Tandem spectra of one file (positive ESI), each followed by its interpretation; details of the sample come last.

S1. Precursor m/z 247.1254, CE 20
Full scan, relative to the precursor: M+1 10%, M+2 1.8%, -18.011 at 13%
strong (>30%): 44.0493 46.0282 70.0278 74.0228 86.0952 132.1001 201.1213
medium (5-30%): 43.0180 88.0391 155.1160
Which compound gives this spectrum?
C10H19N2O5+; most likely C10H18N2O5 as [M+H]+. No structure assigned. Confidence 0.98. RT 352 s.
Annotated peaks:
43.0180: C2H3O+
44.0493: C2H6N+
46.0282: CH4NO+
70.0278: C3H4NO+
74.0228: C2H4NO2+
86.0952: C5H12N+
88.0391: C3H6NO2+
132.1001: C6H14NO2+
155.1160: C8H15N2O+
201.1213: C9H17N2O3+
Ranked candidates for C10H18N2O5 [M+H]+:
beta-Aspartylleucine, CC(C)CC(NC(=O)CC(N)C(=O)O)C(=O)O (0.35)
other (0.65)

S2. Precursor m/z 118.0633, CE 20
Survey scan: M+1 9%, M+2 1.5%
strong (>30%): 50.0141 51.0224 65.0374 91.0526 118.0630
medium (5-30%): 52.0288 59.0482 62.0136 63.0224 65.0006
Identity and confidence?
Tentative: INDOLE (C8H7N, [M+H]+), c1ccc2[nH]ccc2c1, or a close isomer. RT 354 s.
Annotated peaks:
51.0224: C4H3+
63.0224: C5H3+
65.0374: C5H5+
91.0526: C7H7+
118.0630: C8H8N+ (precursor)

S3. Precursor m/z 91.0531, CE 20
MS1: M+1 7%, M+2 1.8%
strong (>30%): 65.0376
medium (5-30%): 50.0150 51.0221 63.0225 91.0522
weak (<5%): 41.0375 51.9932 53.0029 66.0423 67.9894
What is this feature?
Ion formula C7H7+; adduct and structure open. Confidence 0.99. RT 355 s.
Annotated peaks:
41.0375: C3H5+
51.0221: C4H3+
63.0225: C5H3+
65.0376: C5H5+
91.0522: C7H7+ (precursor)

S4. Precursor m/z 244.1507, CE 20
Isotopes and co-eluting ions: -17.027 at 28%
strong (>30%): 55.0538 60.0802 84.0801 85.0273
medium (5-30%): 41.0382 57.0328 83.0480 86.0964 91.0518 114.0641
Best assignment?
Ion formula C12H22NO4+; adduct and structure open. Confidence 1.00. RT 355 s.
Annotated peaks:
41.0382: C3H5+
55.0538: C4H7+
57.0328: C3H5O+
60.0802: C3H10N+
83.0480: C5H7O+
84.0801: C5H10N+
85.0273: C4H5O2+
86.0964: C5H12N+

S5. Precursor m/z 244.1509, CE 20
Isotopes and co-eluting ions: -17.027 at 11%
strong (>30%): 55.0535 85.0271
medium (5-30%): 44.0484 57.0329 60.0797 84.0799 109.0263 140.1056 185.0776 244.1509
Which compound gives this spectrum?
Ion formula C12H22NO4+; adduct and structure open. Likely class: Fatty Acyls. Confidence 1.00. RT 355 s.
Annotated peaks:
44.0484: C2H6N+
55.0535: C4H7+
57.0329: C3H5O+
60.0797: C3H10N+
84.0799: C5H10N+
85.0271: C4H5O2+
109.0263: C6H5O2+
140.1056: C8H14NO+
244.1509: C12H22NO4+ (precursor)

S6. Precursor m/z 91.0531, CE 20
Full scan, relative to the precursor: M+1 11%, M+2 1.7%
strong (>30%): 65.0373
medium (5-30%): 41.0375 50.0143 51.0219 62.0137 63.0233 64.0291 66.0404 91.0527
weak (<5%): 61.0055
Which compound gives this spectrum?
Tentative composition C7H7+. May be an in-source fragment. Confidence 0.86. RT 355 s.
Annotated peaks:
41.0375: C3H5+
51.0219: C4H3+
63.0233: C5H3+
65.0373: C5H5+
91.0527: C7H7+ (precursor)

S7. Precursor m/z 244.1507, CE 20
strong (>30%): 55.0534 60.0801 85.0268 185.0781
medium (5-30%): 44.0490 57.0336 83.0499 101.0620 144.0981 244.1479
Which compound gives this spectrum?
Ion formula C12H22NO4+; adduct and structure open. Likely class: Fatty Acyls. Confidence 0.99. RT 356 s.
Annotated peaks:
44.0490: C2H6N+
55.0534: C4H7+
57.0336: C3H5O+
60.0801: C3H10N+
83.0499: C5H7O+
85.0268: C4H5O2+
185.0781: C9H13O4+

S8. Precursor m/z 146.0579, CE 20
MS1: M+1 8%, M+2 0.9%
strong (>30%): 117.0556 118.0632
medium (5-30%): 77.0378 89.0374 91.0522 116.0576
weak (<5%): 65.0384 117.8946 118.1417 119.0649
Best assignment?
Ion formula C9H8NO+; adduct and structure open. May be an in-source fragment. Confidence 1.00. RT 357 s.
Annotated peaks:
77.0378: C6H5+
89.0374: C7H5+
91.0522: C7H7+
118.0632: C8H8N+

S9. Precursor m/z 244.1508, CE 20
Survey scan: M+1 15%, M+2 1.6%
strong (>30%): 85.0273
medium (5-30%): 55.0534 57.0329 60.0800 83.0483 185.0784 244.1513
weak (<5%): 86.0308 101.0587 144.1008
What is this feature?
Ion formula C12H22NO4+; adduct and structure open. Likely class: Fatty Acyls. Confidence 0.99. RT 358 s.
Annotated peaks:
55.0534: C4H7+
57.0329: C3H5O+
60.0800: C3H10N+
83.0483: C5H7O+
85.0273: C4H5O2+
101.0587: C5H9O2+
185.0784: C9H13O4+
244.1513: C12H22NO4+ (precursor)

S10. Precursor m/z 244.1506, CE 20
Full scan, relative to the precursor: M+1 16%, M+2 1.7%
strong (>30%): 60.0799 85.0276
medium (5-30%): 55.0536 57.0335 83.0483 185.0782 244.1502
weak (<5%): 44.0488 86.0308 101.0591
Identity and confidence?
Ion formula C12H22NO4+; adduct and structure open. Likely class: Fatty Acyls. Confidence 0.99. RT 359 s.
Annotated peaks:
55.0536: C4H7+
57.0335: C3H5O+
60.0799: C3H10N+
83.0483: C5H7O+
85.0276: C4H5O2+
185.0782: C9H13O4+
244.1502: C12H22NO4+ (precursor)

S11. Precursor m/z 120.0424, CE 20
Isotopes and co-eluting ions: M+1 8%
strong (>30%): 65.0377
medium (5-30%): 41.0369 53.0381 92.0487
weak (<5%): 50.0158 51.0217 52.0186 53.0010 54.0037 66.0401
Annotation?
Ion formula C7H6NO+; adduct and structure open. Confidence 0.98. RT 361 s.
Annotated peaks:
52.0186: C3H2N+
53.0010: C3HO+
53.0381: C4H5+
65.0377: C5H5+
92.0487: C6H6N+

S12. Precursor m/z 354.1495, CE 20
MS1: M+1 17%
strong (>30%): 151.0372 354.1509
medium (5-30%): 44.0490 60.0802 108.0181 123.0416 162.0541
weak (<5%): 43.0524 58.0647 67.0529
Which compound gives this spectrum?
Ion formula C17H24NO7+; adduct and structure open. Confidence 0.96. RT 364 s.
Annotated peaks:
43.0524: C3H7+
44.0490: C2H6N+
58.0647: C3H8N+
60.0802: C3H10N+
67.0529: C5H7+
123.0416: C7H7O2+
151.0372: C8H7O3+
162.0541: C9H8NO2+
354.1509: C17H24NO7+ (precursor)

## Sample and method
Source: Homo sapiens
MS platform: Bruker TIMS tof MS
Preparation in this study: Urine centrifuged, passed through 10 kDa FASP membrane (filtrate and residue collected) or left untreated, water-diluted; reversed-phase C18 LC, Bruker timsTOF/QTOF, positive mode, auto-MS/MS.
Run details: extract: untreated raw urine; material: urine; chromatography: Reversed phase; Bruker Intensity Solo 1.8 C18-2 (2.1 × 100 mm 1.8 μm 90 Å); factor: Metabolite peak Area
Study: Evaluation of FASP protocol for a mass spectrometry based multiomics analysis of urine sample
